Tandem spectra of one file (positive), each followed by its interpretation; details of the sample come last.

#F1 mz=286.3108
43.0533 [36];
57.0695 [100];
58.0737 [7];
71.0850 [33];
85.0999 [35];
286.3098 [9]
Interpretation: The ion is C18H40NO+. (p = 0.99). RT = 9.4 min.
Fragment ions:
286.3098: C18H40NO+ (precursor)
71.0850: C5H11+
57.0695: C4H9+
43.0533: C3H7+

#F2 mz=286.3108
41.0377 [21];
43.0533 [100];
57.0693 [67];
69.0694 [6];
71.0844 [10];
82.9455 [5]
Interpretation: The ion is C18H40NO+. (p = 0.93). RT = 9.4 min.
Fragment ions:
71.0844: C5H11+
69.0694: C5H9+
57.0693: C4H9+
43.0533: C3H7+
41.0377: C3H5+

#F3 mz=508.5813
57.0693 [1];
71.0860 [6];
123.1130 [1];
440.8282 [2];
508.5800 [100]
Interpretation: The ion is C35H74N+. (p = 0.95). RT = 9.4 min.
Fragment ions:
508.5800: C35H74N+ (precursor)
71.0860: C5H11+
57.0693: C4H9+

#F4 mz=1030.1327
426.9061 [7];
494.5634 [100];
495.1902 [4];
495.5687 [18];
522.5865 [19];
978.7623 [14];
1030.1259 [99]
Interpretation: Unassigned. RT = 9.4 min

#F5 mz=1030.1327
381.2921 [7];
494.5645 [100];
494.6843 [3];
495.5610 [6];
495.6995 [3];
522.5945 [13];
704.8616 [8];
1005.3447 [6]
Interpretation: No confident match or formula. RT = 9.4 min

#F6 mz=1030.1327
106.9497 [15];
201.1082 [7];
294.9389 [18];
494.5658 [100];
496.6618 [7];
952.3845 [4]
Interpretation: Unknown. RT = 9.4 min

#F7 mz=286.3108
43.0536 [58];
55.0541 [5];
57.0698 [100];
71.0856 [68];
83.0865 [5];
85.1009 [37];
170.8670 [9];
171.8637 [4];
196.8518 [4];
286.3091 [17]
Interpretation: The ion is C18H40NO+. (p = 0.99). RT = 9.5 min.
Fragment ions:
286.3091: C18H40NO+ (precursor)
85.1009: C6H13+
83.0865: C6H11+
71.0856: C5H11+
57.0698: C4H9+
55.0541: C4H7+
43.0536: C3H7+

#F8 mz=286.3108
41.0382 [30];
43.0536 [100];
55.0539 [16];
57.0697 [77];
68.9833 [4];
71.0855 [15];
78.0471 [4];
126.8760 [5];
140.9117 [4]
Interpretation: The ion is C18H40NO+. (p = 0.93). RT = 9.5 min.
Fragment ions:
71.0855: C5H11+
57.0697: C4H9+
55.0539: C4H7+
43.0536: C3H7+
41.0382: C3H5+

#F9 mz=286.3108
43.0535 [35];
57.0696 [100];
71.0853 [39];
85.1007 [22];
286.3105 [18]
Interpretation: The ion is C18H40NO+. (p = 0.99). RT = 9.5 min.
Fragment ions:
286.3105: C18H40NO+ (precursor)
85.1007: C6H13+
71.0853: C5H11+
57.0696: C4H9+
43.0535: C3H7+

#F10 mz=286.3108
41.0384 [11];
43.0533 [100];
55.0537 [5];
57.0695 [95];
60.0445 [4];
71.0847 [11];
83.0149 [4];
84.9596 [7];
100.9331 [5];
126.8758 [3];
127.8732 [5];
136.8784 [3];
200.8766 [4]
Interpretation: The ion is C18H40NO+. (p = 0.93). RT = 9.5 min.
Fragment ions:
71.0847: C5H11+
57.0695: C4H9+
55.0537: C4H7+
43.0533: C3H7+
41.0384: C3H5+

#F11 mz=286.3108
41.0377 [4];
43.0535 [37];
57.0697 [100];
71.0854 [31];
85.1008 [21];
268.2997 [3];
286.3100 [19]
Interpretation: The ion is C18H40NO+. (p = 1.00). RT = 9.5 min.
Fragment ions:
286.3100: C18H40NO+ (precursor)
85.1008: C6H13+
71.0854: C5H11+
57.0697: C4H9+
43.0535: C3H7+

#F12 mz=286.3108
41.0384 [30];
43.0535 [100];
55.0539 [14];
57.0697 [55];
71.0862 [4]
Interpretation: The ion is C18H40NO+. (p = 0.93). RT = 9.5 min.
Fragment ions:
71.0862: C5H11+
57.0697: C4H9+
55.0539: C4H7+
43.0535: C3H7+
41.0384: C3H5+

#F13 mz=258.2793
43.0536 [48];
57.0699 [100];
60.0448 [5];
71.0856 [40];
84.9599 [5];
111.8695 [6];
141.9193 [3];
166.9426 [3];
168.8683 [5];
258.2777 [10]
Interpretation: The ion is C16H36NO+. (p = 0.99). RT = 9.5 min.
Fragment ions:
258.2777: C16H36NO+ (precursor)
71.0856: C5H11+ (loss of C11H25NO)
60.0448: C2H6NO+ (loss of C14H30)
57.0699: C4H9+
43.0536: C3H7+

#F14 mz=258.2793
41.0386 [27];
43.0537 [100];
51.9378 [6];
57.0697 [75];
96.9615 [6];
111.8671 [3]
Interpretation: The ion is C16H36NO+. (p = 0.96). RT = 9.5 min.
Fragment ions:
57.0697: C4H9+
43.0537: C3H7+
41.0386: C3H5+

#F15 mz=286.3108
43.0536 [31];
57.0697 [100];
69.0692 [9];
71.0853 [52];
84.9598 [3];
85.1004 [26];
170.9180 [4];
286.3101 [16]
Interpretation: The ion is C18H40NO+. (p = 0.99). RT = 9.5 min.
Fragment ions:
286.3101: C18H40NO+ (precursor)
85.1004: C6H13+
71.0853: C5H11+
69.0692: C5H9+
57.0697: C4H9+
43.0536: C3H7+

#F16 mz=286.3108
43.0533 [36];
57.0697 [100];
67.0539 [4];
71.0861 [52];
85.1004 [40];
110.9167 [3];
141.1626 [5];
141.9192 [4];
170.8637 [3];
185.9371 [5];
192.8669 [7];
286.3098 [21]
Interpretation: The ion is C18H40NO+. (p = 0.99). RT = 9.6 min.
Fragment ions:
286.3098: C18H40NO+ (precursor)
141.1626: C10H21+ (loss of C8H19NO)
85.1004: C6H13+
71.0861: C5H11+
67.0539: C5H7+
57.0697: C4H9+
43.0533: C3H7+

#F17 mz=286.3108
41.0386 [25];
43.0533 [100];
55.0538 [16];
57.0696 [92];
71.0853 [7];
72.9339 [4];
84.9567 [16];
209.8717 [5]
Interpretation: The ion is C18H40NO+. (p = 0.93). RT = 9.6 min.
Fragment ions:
71.0853: C5H11+
57.0696: C4H9+
55.0538: C4H7+
43.0533: C3H7+
41.0386: C3H5+

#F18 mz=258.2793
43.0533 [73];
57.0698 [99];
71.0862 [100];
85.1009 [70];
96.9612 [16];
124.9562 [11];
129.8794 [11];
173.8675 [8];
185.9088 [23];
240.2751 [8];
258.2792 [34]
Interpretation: The ion is C16H36NO+. (p = 0.99). RT = 9.6 min.
Fragment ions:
258.2792: C16H36NO+ (precursor)
85.1009: C6H13+ (loss of C10H23NO)
71.0862: C5H11+ (loss of C11H25NO)
57.0698: C4H9+
43.0533: C3H7+

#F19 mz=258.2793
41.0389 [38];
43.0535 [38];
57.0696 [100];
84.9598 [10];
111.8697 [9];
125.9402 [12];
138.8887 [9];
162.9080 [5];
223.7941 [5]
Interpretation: The ion is C16H36NO+. (p = 0.96). RT = 9.6 min.
Fragment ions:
57.0696: C4H9+
43.0535: C3H7+
41.0389: C3H5+

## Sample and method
Source: Phaeobacter piscinae
MS platform: 6540 Q-TOF LC/MS
Strain: S26
Time: 72 h
Genotype: tdaB deletion mutant
Genome: PRJNA266107
Study: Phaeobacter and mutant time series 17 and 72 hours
